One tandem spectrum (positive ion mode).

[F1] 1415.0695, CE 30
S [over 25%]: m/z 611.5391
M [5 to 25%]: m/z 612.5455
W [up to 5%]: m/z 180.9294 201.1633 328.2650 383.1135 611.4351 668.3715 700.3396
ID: No annotation. Observed at 14.2 min.

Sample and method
Organism or sample type: Caenorhabditis elegans
Instrument: Thermo Orbitrap ID-X Tribrid
Run details: medium: NGM plates with OP50, 51 mM NaCl; time: day 1 adult; method: positive mode lipidomics, C18; genotype: osm-8(dr170) ptr-23(dr180) double mutant; material: whole worms (day 1 adults); chromatography: Reversed phase; Thermo Accucore Vanquish C18+ UHPLC (100 x 2.1mm, 1.5um)
Project: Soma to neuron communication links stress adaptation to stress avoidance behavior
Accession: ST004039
